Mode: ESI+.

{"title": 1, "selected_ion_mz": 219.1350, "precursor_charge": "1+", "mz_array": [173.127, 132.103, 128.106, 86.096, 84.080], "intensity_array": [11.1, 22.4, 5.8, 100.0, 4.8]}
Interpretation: Likely formula C9H18N2O4 ([M+H]+, ion C9H19N2O4+). Elutes at 101 s.
Ranked candidates for C9H18N2O4 [M+H]+: Serylleucine, CC(C)CC(NC(=O)C(N)CO)C(=O)O (30%) | Ser-Ile, CCC(C)C(NC(=O)C(N)CO)C(=O)O (6%) | not listed (64%)
Peak assignments: 84.080 C5H10N+ loss of C4H9NO4 | 86.096 C5H12N+ loss of C4H7NO4 | 132.103 C6H14NO2+ loss of C3H5NO2 | 173.127 C8H17N2O2+ loss of CH2O2

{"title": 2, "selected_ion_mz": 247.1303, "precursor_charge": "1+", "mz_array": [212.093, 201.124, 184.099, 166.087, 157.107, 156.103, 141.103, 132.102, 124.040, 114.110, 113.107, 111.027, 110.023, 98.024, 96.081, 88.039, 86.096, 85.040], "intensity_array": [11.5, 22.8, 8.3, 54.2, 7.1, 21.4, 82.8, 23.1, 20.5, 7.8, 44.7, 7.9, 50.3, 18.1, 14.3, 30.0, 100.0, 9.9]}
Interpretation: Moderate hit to aspartylleucine, CC(C)CC(NC(=O)C(N)CC(=O)O)C(=O)O; C10H18N2O5 as [M+H]+. The formula is firmer than the structure. Elutes at 108 s.
Peak assignments: 85.040 C3H5N2O+ loss of C7H14O4 | 86.096 C5H12N+ loss of C5H7NO5 | 88.039 C3H6NO2+ loss of C7H13NO3 | 98.024 C4H4NO2+ loss of C6H15NO3 | 110.023 C5H4NO2+ loss of C5H15NO3 | 113.107 C6H13N2+ loss of C4H6O5 | 124.040 C6H6NO2+ loss of C4H13NO3 | 132.102 C6H14NO2+ loss of C4H5NO3 | 141.103 C7H13N2O+ loss of C3H6O4 | 166.087 C9H12NO2+ loss of CH7NO3 | 201.124 C9H17N2O3+ loss of CH2O2 | 212.093 C10H14NO4+ loss of H2O + NH3

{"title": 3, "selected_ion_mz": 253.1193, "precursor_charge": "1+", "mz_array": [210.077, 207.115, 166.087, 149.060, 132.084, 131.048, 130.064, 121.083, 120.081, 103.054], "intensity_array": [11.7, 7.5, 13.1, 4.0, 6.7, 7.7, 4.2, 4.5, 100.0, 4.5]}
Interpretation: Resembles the [M+H]+ spectrum of Glycyl-L-phenylalanine (NCC(=O)NC(Cc1ccccc1)C(=O)O, m/z 223.1077); the precursor differs by +CH2O. So [M+H]+ of C12H16N2O4. The formula is firmer than the structure. Elutes at 158 s.
Peak assignments: 103.054 C8H7+ loss of C4H10N2O4 | 120.081 C8H10N+ loss of C4H7NO4 | 131.048 C9H7O+ loss of C3H10N2O3 | 149.060 C9H9O2+ loss of C3H8N2O2 | 166.087 C9H12NO2+ loss of C3H5NO2

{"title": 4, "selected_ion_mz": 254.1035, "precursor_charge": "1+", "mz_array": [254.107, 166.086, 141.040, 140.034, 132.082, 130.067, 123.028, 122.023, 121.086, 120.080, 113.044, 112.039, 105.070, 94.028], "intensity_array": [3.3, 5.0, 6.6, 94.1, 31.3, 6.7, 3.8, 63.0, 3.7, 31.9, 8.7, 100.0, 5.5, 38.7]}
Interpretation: Likely formula C12H15NO5 ([M+H]+, ion C12H16NO5+). Elutes at 177 s.
Peak assignments: 94.028 C5H4NO+ loss of C7H12O4 | 105.070 C8H9+ loss of C4H7NO5 | 112.039 C5H6NO2+ loss of C7H10O3 | 120.080 C8H10N+ loss of C4H6O5 | 122.023 C6H4NO2+ loss of C6H12O3 | 132.082 C9H10N+ loss of C3H6O5 | 140.034 C6H6NO3+ loss of C6H10O2 | 166.086 C9H12NO2+ loss of C3H4O3

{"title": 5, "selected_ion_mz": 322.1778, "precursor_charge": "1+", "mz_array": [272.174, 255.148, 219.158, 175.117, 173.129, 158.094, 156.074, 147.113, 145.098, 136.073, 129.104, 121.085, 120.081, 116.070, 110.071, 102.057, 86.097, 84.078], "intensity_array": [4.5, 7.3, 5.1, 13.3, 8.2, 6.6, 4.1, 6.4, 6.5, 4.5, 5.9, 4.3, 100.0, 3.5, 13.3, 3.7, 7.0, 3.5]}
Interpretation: Likely formula C16H23N3O4 ([M+H]+, ion C16H24N3O4+). Elutes at 200 s.
Ranked candidates for C16H23N3O4 [M+H]+: Gly-Phe-Val, CC(C)C(NC(=O)C(Cc1ccccc1)NC(=O)CN)C(=O)O (10%) | not listed (90%)
Peak assignments: 86.097 C5H12N+ | 110.071 C5H8N3+ | 120.081 C8H10N+ | 145.098 C6H13N2O2+ loss of C10H11NO2 | 147.113 C6H15N2O2+ loss of C10H9NO2 | 173.129 C8H17N2O2+ loss of C8H7NO2

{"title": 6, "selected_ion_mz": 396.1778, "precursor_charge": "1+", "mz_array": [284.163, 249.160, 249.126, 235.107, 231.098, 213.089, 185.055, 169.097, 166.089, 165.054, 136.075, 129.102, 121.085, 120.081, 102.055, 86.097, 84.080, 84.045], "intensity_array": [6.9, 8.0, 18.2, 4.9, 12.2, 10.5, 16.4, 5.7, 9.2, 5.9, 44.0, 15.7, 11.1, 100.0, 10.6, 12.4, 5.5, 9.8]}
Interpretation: Likely formula C18H25N3O7 ([M+H]+, ion C18H26N3O7+). Elutes at 202 s.
Ranked candidates for C18H25N3O7 [M+H]+: Phe-Glu-Thr, CC(O)C(NC(=O)C(CCC(=O)O)NC(=O)C(N)Cc1ccccc1)C(=O)O (6%) | Glu-Phe-Thr, CC(O)C(NC(=O)C(Cc1ccccc1)NC(=O)C(N)CCC(=O)O)C(=O)O (5%) | not listed (89%)
Peak assignments: 84.080 C5H10N+ | 86.097 C5H12N+ | 102.055 C4H8NO2+ | 120.081 C8H10N+ | 129.102 C6H13N2O+ | 136.075 C8H10NO+ | 165.054 C9H9O3+ | 169.097 C8H13N2O2+ | 185.055 C7H9N2O4+ | 213.089 C12H11N3O+• | 231.098 C9H15N2O5+ loss of C9H11NO2 | 235.107 C12H15N2O3+ loss of C6H11NO4 | 249.126 C16H15N3+• | 249.160 C14H21N2O2+ loss of C4H5NO5

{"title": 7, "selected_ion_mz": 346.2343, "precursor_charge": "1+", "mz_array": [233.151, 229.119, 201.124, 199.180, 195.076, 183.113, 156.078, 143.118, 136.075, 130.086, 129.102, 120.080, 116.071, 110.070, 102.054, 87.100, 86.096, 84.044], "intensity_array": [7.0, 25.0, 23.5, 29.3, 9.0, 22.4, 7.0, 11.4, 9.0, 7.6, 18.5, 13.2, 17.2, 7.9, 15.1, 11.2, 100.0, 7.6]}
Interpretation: Likely formula C16H31N3O5 ([M+H]+, ion C16H32N3O5+). Elutes at 205 s.
Peak assignments: 84.044 C4H6NO+ | 86.096 C5H12N+ | 102.054 C4H8NO2+ | 116.071 C5H10NO2+ | 129.102 C6H13N2O+ | 130.086 C6H12NO2+ | 136.075 C8H10NO+ | 143.118 C7H15N2O+ | 183.113 C9H15N2O2+ loss of C7H17NO3 | 199.180 C11H23N2O+ loss of C5H9NO4 | 201.124 C9H17N2O3+ loss of C7H15NO2 | 229.119 C10H17N2O4+ loss of C6H15NO

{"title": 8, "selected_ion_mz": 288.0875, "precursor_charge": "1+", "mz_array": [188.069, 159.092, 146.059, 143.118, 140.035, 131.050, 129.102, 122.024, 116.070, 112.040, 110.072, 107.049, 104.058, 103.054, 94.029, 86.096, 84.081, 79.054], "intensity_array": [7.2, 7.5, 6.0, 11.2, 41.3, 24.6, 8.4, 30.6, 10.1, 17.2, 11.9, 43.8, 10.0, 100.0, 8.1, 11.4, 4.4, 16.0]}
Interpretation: Likely formula C15H13NO5 ([M+H]+, ion C15H14NO5+). Elutes at 208 s.
Ranked candidates for C15H13NO5 [M+H]+: O=C(OC(Cc1ccccc1)C(=O)O)c1cccnc1O (in silico) (16%) | O=C(O)c1ccc(=O)n(C(Cc2ccccc2)C(=O)O)c1 (7%) | not listed (77%)
Peak assignments: 79.054 C6H7+ | 94.029 C5H4NO+ loss of C10H10O4 | 103.054 C8H7+ loss of C7H7NO5 | 107.049 C7H7O+ loss of C8H7NO4 | 112.040 C5H6NO2+ loss of C10H8O3 | 122.024 C6H4NO2+ loss of C9H10O3 | 131.050 C9H7O+ loss of C6H7NO4 | 140.035 C6H6NO3+ loss of C9H8O2 | 146.059 C9H8NO+ loss of C6H6O4

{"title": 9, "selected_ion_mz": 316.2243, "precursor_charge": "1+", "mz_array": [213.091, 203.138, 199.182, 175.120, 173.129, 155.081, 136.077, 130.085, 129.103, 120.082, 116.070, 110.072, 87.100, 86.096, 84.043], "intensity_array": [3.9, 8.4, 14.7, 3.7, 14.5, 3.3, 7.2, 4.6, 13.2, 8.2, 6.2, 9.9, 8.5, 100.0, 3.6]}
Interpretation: Likely formula C15H29N3O4 ([M+H]+, ion C15H30N3O4+). Elutes at 208 s.
Ranked candidates for C15H29N3O4 [M+H]+: Leu-Leu-Ala, CC(C)CC(N)C(=O)NC(CC(C)C)C(=O)NC(C)C(=O)O (13%) | Leu-Ile-Ala, CCC(C)C(NC(=O)C(N)CC(C)C)C(=O)NC(C)C(=O)O (6%) | Ile-Leu-Ala, CCC(C)C(N)C(=O)NC(CC(C)C)C(=O)NC(C)C(=O)O (5%) | Ile-Ile-Ala, CCC(C)C(N)C(=O)NC(C(=O)NC(C)C(=O)O)C(C)CC (4%) | not listed (72%)
Peak assignments: 86.096 C5H12N+ | 110.072 C5H8N3+ | 116.070 C5H10NO2+ | 130.085 C6H12NO2+ loss of C9H18N2O2 | 173.129 C8H17N2O2+ loss of C7H13NO2

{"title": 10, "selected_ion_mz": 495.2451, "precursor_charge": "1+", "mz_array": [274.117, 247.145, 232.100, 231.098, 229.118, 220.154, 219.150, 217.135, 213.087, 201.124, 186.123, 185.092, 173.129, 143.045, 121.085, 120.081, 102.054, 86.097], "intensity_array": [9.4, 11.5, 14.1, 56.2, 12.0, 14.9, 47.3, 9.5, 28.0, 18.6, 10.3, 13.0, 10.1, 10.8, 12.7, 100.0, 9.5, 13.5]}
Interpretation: Likely formula C23H34N4O8 ([M+H]+, ion C23H35N4O8+). Elutes at 208 s.
Ranked candidates for C23H34N4O8 [M+H]+: CC(C)C(NC(=O)C(N)Cc1ccccc1)C(=O)NC(CCC(=O)O)C(=O)NC(C(=O)O)C(C)O (in silico) (17%) | not listed (83%)
Peak assignments: 86.097 C5H12N+ | 102.054 C4H8NO2+ | 120.081 C8H10N+ | 143.045 C5H7N2O3+ | 173.129 C8H17N2O2+ | 185.092 C8H13N2O3+ | 186.123 C8H16N3O2+ | 213.087 C9H13N2O4+ | 219.150 C13H19N2O+ | 229.118 C10H17N2O4+ | 231.098 C9H15N2O5+

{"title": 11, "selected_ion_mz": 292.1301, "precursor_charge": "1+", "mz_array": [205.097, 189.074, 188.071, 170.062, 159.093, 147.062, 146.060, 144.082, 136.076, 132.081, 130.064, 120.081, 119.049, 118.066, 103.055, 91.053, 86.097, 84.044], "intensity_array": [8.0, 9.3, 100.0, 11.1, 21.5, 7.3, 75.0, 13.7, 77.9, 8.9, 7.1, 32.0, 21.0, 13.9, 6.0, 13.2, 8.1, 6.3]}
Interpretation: The ion is C14H18N3O4+. Elutes at 210 s.
Ranked candidates for C14H17N3O4 [M+H]+: NC(CO)C(=O)NC(Cc1c[nH]c2ccccc12)C(=O)O (30%) | Trp-Ser, NC(Cc1c[nH]c2ccccc12)C(=O)NC(CO)C(=O)O (3%) | not listed (67%)
Peak assignments: 84.044 C4H6NO+ | 86.097 C5H12N+ | 91.053 C7H7+ | 103.055 C8H7+ loss of C6H11N3O4 | 119.049 C8H7O+ loss of C6H11N3O3 | 120.081 C8H10N+ loss of C6H8N2O4 | 130.064 C9H8N+ loss of C5H10N2O4 | 132.081 C9H10N+ loss of C5H8N2O4 | 136.076 C8H10NO+ loss of C6H8N2O3 | 146.060 C9H8NO+ loss of C5H10N2O3 | 188.071 C11H10NO2+ loss of C3H8N2O2 | 205.097 C11H13N2O2+ loss of C3H5NO2

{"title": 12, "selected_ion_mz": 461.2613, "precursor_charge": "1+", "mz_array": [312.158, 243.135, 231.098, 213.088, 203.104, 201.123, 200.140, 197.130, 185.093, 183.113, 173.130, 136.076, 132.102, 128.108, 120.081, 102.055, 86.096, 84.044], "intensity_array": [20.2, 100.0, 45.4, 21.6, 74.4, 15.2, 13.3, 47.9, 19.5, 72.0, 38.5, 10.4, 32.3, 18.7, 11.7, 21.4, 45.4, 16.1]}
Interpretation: Likely formula C20H36N4O8 ([M+H]+, ion C20H37N4O8+). Elutes at 218 s.
Ranked candidates for C20H36N4O8 [M+H]+: CC(C)CC(NC(=O)C(CCC(=O)O)NC(=O)C(NC(=O)C(N)C(C)C)C(C)O)C(=O)O (in silico) (9%) | CCC(C)C(NC(=O)C(CCC(=O)O)NC(=O)C(NC(=O)C(N)C(C)C)C(C)O)C(=O)O (in silico) (6%) | not listed (85%)
Peak assignments: 84.044 C4H6NO+ | 86.096 C5H12N+ | 102.055 C4H8NO2+ | 120.081 C8H10N+ | 128.108 C7H14NO+ | 132.102 C6H14NO2+ | 136.076 C8H10NO+ | 183.113 C9H15N2O2+ | 185.093 C8H13N2O3+ | 201.123 C9H17N2O3+ | 213.088 C12H11N3O+• | 231.098 C9H15N2O5+ | 243.135 C14H17N3O+•

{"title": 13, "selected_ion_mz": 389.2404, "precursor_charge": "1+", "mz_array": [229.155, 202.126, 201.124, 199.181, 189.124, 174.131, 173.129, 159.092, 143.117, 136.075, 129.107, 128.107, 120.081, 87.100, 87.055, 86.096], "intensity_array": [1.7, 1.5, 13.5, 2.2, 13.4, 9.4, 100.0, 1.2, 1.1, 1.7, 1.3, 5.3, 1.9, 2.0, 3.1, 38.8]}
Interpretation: Likely formula C17H32N4O6 ([M+H]+, ion C17H33N4O6+). Elutes at 231 s.
Ranked candidates for C17H32N4O6 [M+H]+: CC(C)CC(NC(=O)C(N)CO)C(=O)NC(CC(C)C)C(=O)NCC(=O)O (in silico) (12%) | CCC(C)C(NC(=O)C(N)CO)C(=O)NC(CC(C)C)C(=O)NCC(=O)O (in silico) (3%) | not listed (85%)
Peak assignments: 86.096 C5H12N+ | 128.107 C7H14NO+ | 173.129 C8H17N2O2+ | 189.124 C8H17N2O3+

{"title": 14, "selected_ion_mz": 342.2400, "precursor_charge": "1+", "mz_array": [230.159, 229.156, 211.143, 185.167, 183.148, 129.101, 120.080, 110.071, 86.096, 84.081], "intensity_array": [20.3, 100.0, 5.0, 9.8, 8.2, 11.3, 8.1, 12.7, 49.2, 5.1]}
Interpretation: diprotin A, CCC(C)C(N)C(=O)N1CCCC1C(=O)NC(C(=O)O)C(C)CC or a close isomer (C17H31N3O4, [M+H]+). Likely class: Carboxylic acids and derivatives. Elutes at 240 s.
Ranked candidates for C17H31N3O4 [M+H]+: diprotin A, CCC(C)C(N)C(=O)N1CCCC1C(=O)NC(C(=O)O)C(C)CC (14%) | Leu-Pro-Ile, CCC(C)C(NC(=O)C1CCCN1C(=O)C(N)CC(C)C)C(=O)O (4%) | Ile-Pro-Leu, CCC(C)C(N)C(=O)N1CCCC1C(=O)NC(CC(C)C)C(=O)O (4%) | not listed (78%)
Peak assignments: 84.081 C5H10N+ | 86.096 C5H12N+ | 110.071 C5H8N3+ | 120.080 C8H10N+ | 129.101 C6H13N2O+ | 211.143 C11H19N2O2+ loss of C6H13NO2 | 229.156 C14H19N3+•

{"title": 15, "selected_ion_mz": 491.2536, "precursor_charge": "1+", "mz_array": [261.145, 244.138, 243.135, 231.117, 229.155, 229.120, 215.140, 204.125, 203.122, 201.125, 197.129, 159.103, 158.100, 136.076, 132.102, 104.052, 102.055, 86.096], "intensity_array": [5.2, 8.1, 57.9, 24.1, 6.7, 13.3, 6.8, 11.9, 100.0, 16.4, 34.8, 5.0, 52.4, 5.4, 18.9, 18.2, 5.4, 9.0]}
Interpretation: Likely formula C21H38N4O7S ([M+H]+, ion C21H39N4O7S+). Elutes at 242 s.
Peak assignments: 86.096 C5H12N+ | 102.055 C4H8NO2+ | 104.052 C4H10NS+ | 132.102 C6H14NO2+ | 136.076 C8H10NO+ | 158.100 C8H16NS+ | 197.129 C10H17N2O2+ | 203.122 C9H19N2OS+ | 229.155 C11H21N2O3+ | 243.135 C11H19N2O4+ | 261.145 C11H21N2O5+

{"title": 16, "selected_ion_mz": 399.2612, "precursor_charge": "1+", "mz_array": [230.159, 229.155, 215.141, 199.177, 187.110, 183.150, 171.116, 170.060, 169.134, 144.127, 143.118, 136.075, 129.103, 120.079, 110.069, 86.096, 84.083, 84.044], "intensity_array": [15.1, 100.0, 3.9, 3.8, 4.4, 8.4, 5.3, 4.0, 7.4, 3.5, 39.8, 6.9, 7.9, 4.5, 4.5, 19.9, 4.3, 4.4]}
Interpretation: Likely formula C19H34N4O5 ([M+H]+, ion C19H35N4O5+). Elutes at 244 s.
Peak assignments: 84.044 C4H6NO+ | 86.096 C5H12N+ | 129.103 C6H13N2O+ | 136.075 C8H10NO+ | 143.118 C7H15N2O+ | 169.134 C9H17N2O+ | 170.060 C11H8NO+ | 171.116 C13H15+ | 183.150 C10H19N2O+ | 229.155 C11H21N2O3+ loss of C8H14N2O2

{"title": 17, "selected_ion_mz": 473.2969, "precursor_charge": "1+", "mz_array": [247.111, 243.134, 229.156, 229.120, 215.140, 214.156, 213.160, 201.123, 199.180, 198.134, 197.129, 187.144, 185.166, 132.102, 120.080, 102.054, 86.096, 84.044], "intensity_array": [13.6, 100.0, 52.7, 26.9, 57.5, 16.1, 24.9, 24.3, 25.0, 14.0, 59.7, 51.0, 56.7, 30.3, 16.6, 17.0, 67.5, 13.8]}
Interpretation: The ion is C22H41N4O7+. Elutes at 245 s.
Peak assignments: 84.044 C4H6NO+ | 86.096 C5H12N+ | 102.054 C4H8NO2+ | 120.080 C8H10N+ | 132.102 C6H14NO2+ | 185.166 C10H21N2O+ | 187.144 C9H19N2O2+ | 197.129 C10H17N2O2+ | 199.180 C11H23N2O+ | 201.123 C9H17N2O3+ | 213.160 C11H21N2O2+ | 215.140 C13H17N3+• | 229.120 C13H15N3O+• | 229.156 C14H19N3+• | 243.134 C11H19N2O4+ | 247.111 C18H15O+

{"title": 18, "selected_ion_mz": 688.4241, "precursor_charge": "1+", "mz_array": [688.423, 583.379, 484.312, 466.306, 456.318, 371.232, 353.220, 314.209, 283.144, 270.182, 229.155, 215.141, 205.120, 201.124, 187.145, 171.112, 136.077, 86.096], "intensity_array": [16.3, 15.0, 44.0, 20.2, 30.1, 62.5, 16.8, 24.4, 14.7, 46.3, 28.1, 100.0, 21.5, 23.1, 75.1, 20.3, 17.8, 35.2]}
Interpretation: Likely formula C31H57N7O10 ([M+H]+, ion C31H58N7O10+). Elutes at 248 s.
Peak assignments: 86.096 C5H12N+ | 171.112 C8H15N2O2+ | 201.124 C9H17N2O3+ | 205.120 C9H13N6+ | 215.141 C13H17N3+• | 229.155 C11H21N2O3+ | 270.182 C13H24N3O3+ | 283.144 C17H19N2O2+ | 314.209 C16H24N7+ | 371.232 C22H31N2O3+ | 466.306 C28H40N3O3+ | 583.379 C28H51N6O7+ loss of C3H7NO3 | 688.423 C31H58N7O10+ (precursor)

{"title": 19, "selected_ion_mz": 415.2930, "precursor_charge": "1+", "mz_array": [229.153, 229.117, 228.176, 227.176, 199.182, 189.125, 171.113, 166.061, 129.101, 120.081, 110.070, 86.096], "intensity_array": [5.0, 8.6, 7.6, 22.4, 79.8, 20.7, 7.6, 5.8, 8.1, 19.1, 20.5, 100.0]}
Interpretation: Likely formula C20H38N4O5 ([M+H]+, ion C20H39N4O5+). Likely class: Polypeptides. Elutes at 250 s.
Peak assignments: 86.096 C5H12N+ | 110.070 C5H8N3+ | 120.081 C8H10N+ | 166.061 C7H8N3O2+ | 171.113 C8H15N2O2+ | 189.125 C11H15N3+• | 227.176 C12H23N2O2+ loss of C8H16N2O3 | 229.117 C10H17N2O4+ loss of C10H22N2O | 229.153 C11H21N2O3+ loss of C9H18N2O2

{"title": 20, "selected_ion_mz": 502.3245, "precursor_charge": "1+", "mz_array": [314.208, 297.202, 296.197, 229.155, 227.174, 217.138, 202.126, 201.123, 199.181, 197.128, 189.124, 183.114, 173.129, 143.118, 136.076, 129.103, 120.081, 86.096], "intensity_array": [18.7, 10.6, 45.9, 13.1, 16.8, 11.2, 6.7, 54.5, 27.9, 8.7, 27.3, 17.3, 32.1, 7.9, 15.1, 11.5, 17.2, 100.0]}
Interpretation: Likely formula C23H43N5O7 ([M+H]+, ion C23H44N5O7+). Elutes at 254 s.
Peak assignments: 86.096 C5H12N+ | 120.081 C8H10N+ | 129.103 C6H13N2O+ | 136.076 C8H10NO+ | 143.118 C7H15N2O+ | 173.129 C8H17N2O2+ | 189.124 C8H17N2O3+ | 197.128 C10H17N2O2+ | 199.181 C11H23N2O+ | 201.123 C9H17N2O3+ | 227.174 C12H23N2O2+ | 229.155 C11H21N2O3+ | 296.197 C15H26N3O3+ | 314.208 C15H28N3O4+ loss of C8H16N2O3

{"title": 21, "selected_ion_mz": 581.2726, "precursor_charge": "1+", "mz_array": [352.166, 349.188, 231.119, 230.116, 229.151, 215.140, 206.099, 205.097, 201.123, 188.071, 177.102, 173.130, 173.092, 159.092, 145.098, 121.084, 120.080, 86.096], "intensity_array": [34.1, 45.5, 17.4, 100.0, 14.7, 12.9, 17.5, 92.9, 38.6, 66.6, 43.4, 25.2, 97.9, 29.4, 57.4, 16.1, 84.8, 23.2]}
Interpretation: Likely formula C29H36N6O7 ([M+H]+, ion C29H37N6O7+). Elutes at 256 s.
Ranked candidates for C29H36N6O7 [M+H]+: CC(NC(=O)C(N)C(C)O)C(=O)NCC(=O)NC(Cc1ccccc1)C(=O)NC(Cc1c[nH]c2ccccc12)C(=O)O (in silico) (14%) | not listed (86%)
Peak assignments: 86.096 C5H12N+ | 120.080 C8H10N+ | 145.098 C6H13N2O2+ | 159.092 C10H11N2+ | 173.092 C7H13N2O3+ | 177.102 C10H13N2O+ | 188.071 C11H10NO2+ | 201.123 C9H17N2O3+ | 205.097 C11H13N2O2+ | 352.166 C20H22N3O3+

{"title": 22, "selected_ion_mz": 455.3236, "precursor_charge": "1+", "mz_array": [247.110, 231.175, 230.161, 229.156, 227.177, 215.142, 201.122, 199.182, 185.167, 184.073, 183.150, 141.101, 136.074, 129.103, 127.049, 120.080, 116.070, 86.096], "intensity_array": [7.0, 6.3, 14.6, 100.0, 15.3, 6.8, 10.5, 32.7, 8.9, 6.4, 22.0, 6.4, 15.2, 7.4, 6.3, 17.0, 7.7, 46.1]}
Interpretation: Likely formula C23H42N4O5 ([M+H]+, ion C23H43N4O5+). Elutes at 261 s.
Peak assignments: 86.096 C5H12N+ | 120.080 C8H10N+ | 136.074 C6H8N4+• | 141.101 C7H13N2O+ | 201.122 C9H17N2O3+ | 229.156 C11H21N2O3+ | 231.175 C16H23O+

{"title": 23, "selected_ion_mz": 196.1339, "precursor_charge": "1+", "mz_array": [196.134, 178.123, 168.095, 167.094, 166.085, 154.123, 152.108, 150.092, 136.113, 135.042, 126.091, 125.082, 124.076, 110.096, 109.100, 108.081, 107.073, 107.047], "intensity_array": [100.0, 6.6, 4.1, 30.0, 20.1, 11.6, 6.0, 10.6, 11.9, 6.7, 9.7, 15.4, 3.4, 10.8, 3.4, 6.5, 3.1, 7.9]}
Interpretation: The ion is C11H18NO2+. Elutes at 262 s.
Peak assignments: 107.073 C7H9N+• | 108.081 C7H10N+ loss of C4H8O2 | 110.096 C7H12N+ loss of C4H6O2 | 124.076 C7H10NO+ loss of C4H8O | 126.091 C7H12NO+ loss of C4H6O | 152.108 C9H14NO+ loss of C2H4O | 154.123 C9H16NO+ loss of C2H2O | 167.094 C9H13NO2+• | 178.123 C11H16NO+ loss of H2O | 196.134 C11H18NO2+ (precursor)

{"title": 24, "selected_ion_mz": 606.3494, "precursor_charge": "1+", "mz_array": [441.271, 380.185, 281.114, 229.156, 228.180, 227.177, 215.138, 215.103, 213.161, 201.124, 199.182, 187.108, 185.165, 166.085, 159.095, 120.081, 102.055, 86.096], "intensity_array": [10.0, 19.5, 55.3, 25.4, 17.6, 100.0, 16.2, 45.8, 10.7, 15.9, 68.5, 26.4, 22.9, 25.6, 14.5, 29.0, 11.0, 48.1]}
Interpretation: Likely formula C30H47N5O8 ([M+H]+, ion C30H48N5O8+). Elutes at 264 s.
Ranked candidates for C30H47N5O8 [M+H]+: CCC(C)C(NC(=O)C(N)CC(C)C)C(=O)NC(C(=O)NC(CC(=O)O)C(=O)NC(Cc1ccccc1)C(=O)O)C(C)C (in silico) (7%) | CC(C)CC(N)C(=O)NC(CC(C)C)C(=O)NC(C(=O)NC(CC(=O)O)C(=O)NC(Cc1ccccc1)C(=O)O)C(C)C (in silico) (6%) | not listed (87%)
Peak assignments: 86.096 C5H12N+ | 102.055 C4H8NO2+ | 120.081 C8H10N+ | 185.165 C10H21N2O+ | 187.108 C8H15N2O3+ | 201.124 C9H17N2O3+ | 215.103 C9H15N2O4+ | 227.177 C12H23N2O2+ | 229.156 C14H19N3+• | 281.114 C13H17N2O5+ | 380.185 C20H28O7+• | 441.271 C21H37N4O6+ loss of C9H11NO2

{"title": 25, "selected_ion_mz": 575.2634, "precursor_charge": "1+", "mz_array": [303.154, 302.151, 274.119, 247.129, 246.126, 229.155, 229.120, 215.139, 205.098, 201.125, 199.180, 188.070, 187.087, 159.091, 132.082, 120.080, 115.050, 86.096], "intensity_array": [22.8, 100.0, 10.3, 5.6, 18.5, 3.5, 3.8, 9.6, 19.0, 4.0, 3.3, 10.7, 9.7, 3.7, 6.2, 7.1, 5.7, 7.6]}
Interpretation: The ion is C30H35N6O6+. Elutes at 266 s.
Peak assignments: 86.096 C5H12N+ | 115.050 C4H7N2O2+ | 120.080 C8H10N+ | 187.087 C11H11N2O+ | 188.070 C11H10NO2+ | 205.098 C11H13N2O2+ | 215.139 C10H19N2O3+ | 246.126 C15H18O3+• | 274.119 C14H16N3O3+

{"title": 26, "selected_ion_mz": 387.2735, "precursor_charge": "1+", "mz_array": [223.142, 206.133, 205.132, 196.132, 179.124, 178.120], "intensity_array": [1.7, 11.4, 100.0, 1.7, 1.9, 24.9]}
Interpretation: The ion is C20H36N4NaO2+. Elutes at 291 s.
Peak assignments: 178.120 C9H17NNaO+ | 205.132 C10H18N2NaO+ loss of C10H18N2O

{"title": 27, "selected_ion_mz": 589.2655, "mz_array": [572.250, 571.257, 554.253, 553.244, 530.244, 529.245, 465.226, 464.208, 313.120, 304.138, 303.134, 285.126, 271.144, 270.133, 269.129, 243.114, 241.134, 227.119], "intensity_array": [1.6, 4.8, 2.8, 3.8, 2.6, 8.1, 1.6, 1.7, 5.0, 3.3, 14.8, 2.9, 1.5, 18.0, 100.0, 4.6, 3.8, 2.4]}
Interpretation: No annotation. Elutes at 302 s.

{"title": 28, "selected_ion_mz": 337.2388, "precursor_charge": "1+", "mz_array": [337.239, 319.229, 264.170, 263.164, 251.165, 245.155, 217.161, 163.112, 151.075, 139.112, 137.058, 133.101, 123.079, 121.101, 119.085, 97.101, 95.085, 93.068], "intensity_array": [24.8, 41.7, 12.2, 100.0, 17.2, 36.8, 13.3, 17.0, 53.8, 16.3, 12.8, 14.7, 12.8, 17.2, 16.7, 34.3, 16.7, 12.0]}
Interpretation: The ion is C20H33O4+. Elutes at 308 s.
Peak assignments: 95.085 C7H11+ | 97.101 C7H13+ | 119.085 C9H11+ | 121.101 C9H13+ | 133.101 C10H13+ | 139.112 C9H15O+ loss of C11H18O3 | 151.075 C9H11O2+ loss of C11H22O2 | 163.112 C11H15O+ loss of C9H18O3 | 251.165 C15H23O3+ loss of C5H10O | 263.164 C16H23O3+ loss of C4H10O | 337.239 C20H33O4+ (precursor)

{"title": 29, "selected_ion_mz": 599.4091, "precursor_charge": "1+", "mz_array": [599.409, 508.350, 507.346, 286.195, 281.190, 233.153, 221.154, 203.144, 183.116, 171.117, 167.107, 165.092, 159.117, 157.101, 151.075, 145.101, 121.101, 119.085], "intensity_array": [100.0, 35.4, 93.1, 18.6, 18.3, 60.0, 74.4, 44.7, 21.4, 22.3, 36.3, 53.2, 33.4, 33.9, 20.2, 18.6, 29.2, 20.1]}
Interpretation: The ion is C40H55O4+. Elutes at 363 s.
Peak assignments: 119.085 C9H11+ | 121.101 C9H13+ | 145.101 C11H13+ | 151.075 C9H11O2+ | 157.101 C12H13+ | 159.117 C12H15+ | 165.092 C10H13O2+ | 167.107 C10H15O2+ | 171.117 C13H15+ | 183.116 C14H15+ | 203.144 C14H19O+ | 221.154 C14H21O2+ | 233.153 C15H21O2+ | 281.190 C20H25O+ | 507.346 C33H47O4+ loss of C7H8 | 599.409 C40H55O4+ (precursor)

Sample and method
Species: Kyphosus hawaiiensis
Instrument: maXis
Preparation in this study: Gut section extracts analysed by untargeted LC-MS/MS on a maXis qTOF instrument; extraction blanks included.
This injection: setting: farmed; treatment: Sargassum diet; material: gut (foregut or midgut)
Project: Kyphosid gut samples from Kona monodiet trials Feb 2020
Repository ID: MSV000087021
